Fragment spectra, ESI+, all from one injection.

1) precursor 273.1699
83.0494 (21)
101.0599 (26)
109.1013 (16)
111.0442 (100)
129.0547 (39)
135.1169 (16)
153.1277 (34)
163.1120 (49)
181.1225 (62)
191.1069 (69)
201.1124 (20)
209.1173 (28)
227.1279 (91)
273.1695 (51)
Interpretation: Ion formula C14H25O5+; adduct and structure open. Estimated probability 1.00. RT 9.1 min.
Peak assignments: 273.1695 C14H25O5+ precursor | 227.1279 C12H19O4+ loss of C2H6O | 209.1173 C12H17O3+ loss of C2H8O2 | 201.1124 C10H17O4+ loss of C4H8O | 191.1069 C12H15O2+ loss of C2H10O3 | 181.1225 C11H17O2+ loss of C3H8O3 | 163.1120 C11H15O+ | 153.1277 C10H17O+ | 135.1169 C10H15+ | 129.0547 C6H9O3+ | 111.0442 C6H7O2+ | 109.1013 C8H13+ | 101.0599 C5H9O2+ | 83.0494 C5H7O+

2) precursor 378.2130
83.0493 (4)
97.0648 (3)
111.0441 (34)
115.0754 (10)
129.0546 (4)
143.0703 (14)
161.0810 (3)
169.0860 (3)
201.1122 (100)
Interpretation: Likely formula C17H28O8 ([M+NH4]+, ion C17H32NO8+). Estimated probability 1.00. RT 9.2 min.
Peak assignments: 201.1122 C10H17O4+ | 143.0703 C7H11O3+ | 129.0546 C6H9O3+ | 115.0754 C6H11O2+ | 111.0441 C6H7O2+

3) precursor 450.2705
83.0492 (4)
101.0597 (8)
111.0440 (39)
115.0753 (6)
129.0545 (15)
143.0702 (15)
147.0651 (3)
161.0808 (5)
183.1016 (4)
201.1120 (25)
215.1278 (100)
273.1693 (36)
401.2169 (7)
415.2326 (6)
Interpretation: Likely formula C21H36O9 ([M+NH4]+, ion C21H40NO9+). Estimated probability 0.99. RT 9.2 min.
Peak assignments: 415.2326 C21H35O8+ loss of H2O + NH3 | 401.2169 C20H33O8+ loss of CH7NO | 273.1693 C14H25O5+ | 215.1278 C11H19O4+ | 201.1120 C10H17O4+ | 161.0808 C7H13O4+ | 143.0702 C7H11O3+ | 129.0545 C6H9O3+ | 115.0753 C6H11O2+ | 111.0440 C6H7O2+ | 101.0597 C5H9O2+ | 83.0492 C5H7O+

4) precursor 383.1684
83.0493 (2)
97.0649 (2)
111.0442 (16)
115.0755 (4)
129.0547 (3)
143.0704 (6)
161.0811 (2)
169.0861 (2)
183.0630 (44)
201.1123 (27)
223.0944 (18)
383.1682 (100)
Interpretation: Likely formula C17H28O8 ([M+Na]+, ion C17H28NaO8+). Estimated probability 0.99. RT 9.2 min.
Peak assignments: 383.1682 C17H28NaO8+ precursor | 223.0944 C10H16NaO4+ | 201.1123 C10H17O4+ | 183.0630 C7H12NaO4+ | 143.0704 C7H11O3+ | 129.0547 C6H9O3+ | 115.0755 C6H11O2+ | 111.0442 C6H7O2+

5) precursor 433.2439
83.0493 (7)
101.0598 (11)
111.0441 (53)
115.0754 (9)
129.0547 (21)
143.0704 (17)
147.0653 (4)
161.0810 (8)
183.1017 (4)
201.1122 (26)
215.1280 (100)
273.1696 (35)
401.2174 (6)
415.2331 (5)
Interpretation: Likely formula C21H36O9 ([M+H]+, ion C21H37O9+). Estimated probability 0.73. RT 9.2 min.
Peak assignments: 415.2331 C21H35O8+ loss of H2O | 401.2174 C20H33O8+ loss of CH4O | 273.1696 C14H25O5+ | 215.1280 C11H19O4+ | 201.1122 C10H17O4+ | 183.1017 C10H15O3+ | 161.0810 C7H13O4+ | 147.0653 C6H11O4+ | 143.0704 C7H11O3+ | 129.0547 C6H9O3+ | 115.0754 C6H11O2+ | 111.0441 C6H7O2+ | 101.0598 C5H9O2+ | 83.0493 C5H7O+

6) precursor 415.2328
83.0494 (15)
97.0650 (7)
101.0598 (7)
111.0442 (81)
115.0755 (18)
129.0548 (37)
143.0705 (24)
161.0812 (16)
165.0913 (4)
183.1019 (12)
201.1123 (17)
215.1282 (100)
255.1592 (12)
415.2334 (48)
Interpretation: Ion formula C21H35O8+; adduct and structure open. Estimated probability 0.96. RT 9.2 min.
Peak assignments: 415.2334 C21H35O8+ precursor | 255.1592 C14H23O4+ | 215.1282 C11H19O4+ | 201.1123 C10H17O4+ | 183.1019 C10H15O3+ | 165.0913 C10H13O2+ | 161.0812 C7H13O4+ | 143.0705 C7H11O3+ | 129.0548 C6H9O3+ | 115.0755 C6H11O2+ | 111.0442 C6H7O2+ | 101.0598 C5H9O2+ | 97.0650 C6H9O+ | 83.0494 C5H7O+

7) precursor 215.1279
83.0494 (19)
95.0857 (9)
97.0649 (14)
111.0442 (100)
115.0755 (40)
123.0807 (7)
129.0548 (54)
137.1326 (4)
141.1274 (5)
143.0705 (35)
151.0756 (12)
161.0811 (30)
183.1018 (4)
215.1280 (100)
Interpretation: Ion formula C11H19O4+; adduct and structure open. Estimated probability 1.00. Co-elutes with scan 3, which gives this ion as a fragment: possibly formed in the source. RT 9.2 min.
Peak assignments: 215.1280 C11H19O4+ precursor | 183.1018 C10H15O3+ loss of CH4O | 161.0811 C7H13O4+ loss of C4H6 | 151.0756 C9H11O2+ loss of C2H8O2 | 143.0705 C7H11O3+ loss of C4H8O | 141.1274 C9H17O+ loss of C2H2O3 | 137.1326 C10H17+ loss of CH2O4 | 129.0548 C6H9O3+ loss of C5H10O | 123.0807 C8H11O+ loss of C3H8O3 | 115.0755 C6H11O2+ | 111.0442 C6H7O2+ | 97.0649 C6H9O+ | 95.0857 C7H11+ | 83.0494 C5H7O+

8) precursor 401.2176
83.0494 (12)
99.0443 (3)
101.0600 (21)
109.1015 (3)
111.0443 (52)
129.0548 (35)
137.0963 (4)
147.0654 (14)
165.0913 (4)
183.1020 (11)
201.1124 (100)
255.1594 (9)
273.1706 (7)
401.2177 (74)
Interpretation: Ion formula C20H33O8+; adduct and structure open. Estimated probability 0.99. RT 9.2 min.
Peak assignments: 401.2177 C20H33O8+ precursor | 273.1706 C14H25O5+ | 255.1594 C14H23O4+ | 201.1124 C10H17O4+ | 183.1020 C10H15O3+ | 147.0654 C6H11O4+ | 137.0963 C9H13O+ | 129.0548 C6H9O3+ | 111.0443 C6H7O2+ | 101.0600 C5H9O2+ | 83.0494 C5H7O+

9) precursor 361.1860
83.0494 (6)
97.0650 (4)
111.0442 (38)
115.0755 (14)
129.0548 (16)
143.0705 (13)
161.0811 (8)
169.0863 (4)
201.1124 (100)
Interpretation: Ion formula C17H29O8+; adduct and structure open. Estimated probability 1.00. RT 9.2 min.
Peak assignments: 201.1124 C10H17O4+ | 161.0811 C7H13O4+ | 143.0705 C7H11O3+ | 129.0548 C6H9O3+ | 115.0755 C6H11O2+ | 111.0442 C6H7O2+ | 97.0650 C6H9O+ | 83.0494 C5H7O+

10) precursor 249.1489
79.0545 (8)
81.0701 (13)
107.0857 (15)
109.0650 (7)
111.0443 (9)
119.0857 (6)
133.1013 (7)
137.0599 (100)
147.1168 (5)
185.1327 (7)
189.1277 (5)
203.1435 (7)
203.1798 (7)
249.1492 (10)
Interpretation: Ion formula C15H21O3+; adduct and structure open. Estimated probability 1.00. RT 9.2 min.
Peak assignments: 249.1492 C15H21O3+ precursor | 203.1435 C14H19O+ loss of CH2O2 | 189.1277 C13H17O+ loss of C2H4O2 | 185.1327 C14H17+ loss of CH2O2 + H2O | 147.1168 C11H15+ | 137.0599 C8H9O2+ | 133.1013 C10H13+ | 119.0857 C9H11+ | 111.0443 C6H7O2+ | 109.0650 C7H9O+ | 107.0857 C8H11+ | 81.0701 C6H9+ | 79.0545 C6H7+

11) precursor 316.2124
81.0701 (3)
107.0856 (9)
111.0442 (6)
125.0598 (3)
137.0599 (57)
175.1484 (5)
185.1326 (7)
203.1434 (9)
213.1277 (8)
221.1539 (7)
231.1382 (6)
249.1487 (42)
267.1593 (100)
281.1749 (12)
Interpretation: Likely formula C16H26O5 ([M+NH4]+, ion C16H30NO5+). Estimated probability 0.99. RT 9.2 min.
Peak assignments: 281.1749 C16H25O4+ loss of H2O + NH3 | 267.1593 C15H23O4+ loss of CH7NO | 249.1487 C15H21O3+ loss of CH9NO2 | 231.1382 C15H19O2+ loss of CH11NO3 | 221.1539 C14H21O2+ loss of C2H9NO3 | 213.1277 C15H17O+ | 203.1434 C14H19O+ | 185.1326 C14H17+ | 175.1484 C13H19+ | 137.0599 C8H9O2+ | 111.0442 C6H7O2+ | 107.0856 C8H11+
Ranked candidates for C16H26O5 [M+NH4]+: 9-(2-methoxy-3,4-dimethyl-5-oxofuran-2-yl)nonanoic acid, COC1(CCCCCCCCC(=O)O)OC(=O)C(C)=C1C (in silico), p=0.10 | not listed, p=0.90

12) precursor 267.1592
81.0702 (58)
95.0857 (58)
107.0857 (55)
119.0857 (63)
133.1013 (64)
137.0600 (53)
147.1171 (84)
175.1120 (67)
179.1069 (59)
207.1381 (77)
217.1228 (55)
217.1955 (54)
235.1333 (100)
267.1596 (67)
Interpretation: Ion formula C15H23O4+; adduct and structure open. Estimated probability 1.00. May be an in-source fragment of scan 11. RT 9.3 min.
Peak assignments: 267.1596 C15H23O4+ precursor | 235.1333 C14H19O3+ loss of CH4O | 217.1228 C14H17O2+ loss of CH6O2 | 207.1381 C13H19O2+ loss of C2H4O2 | 179.1069 C11H15O2+ loss of C4H8O2 | 175.1120 C12H15O+ loss of C3H8O3 | 147.1171 C11H15+ | 137.0600 C8H9O2+ | 133.1013 C10H13+ | 119.0857 C9H11+ | 107.0857 C8H11+ | 95.0857 C7H11+ | 81.0702 C6H9+

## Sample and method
Source given for the study: environmental samples
Instrument: Q Exactive
This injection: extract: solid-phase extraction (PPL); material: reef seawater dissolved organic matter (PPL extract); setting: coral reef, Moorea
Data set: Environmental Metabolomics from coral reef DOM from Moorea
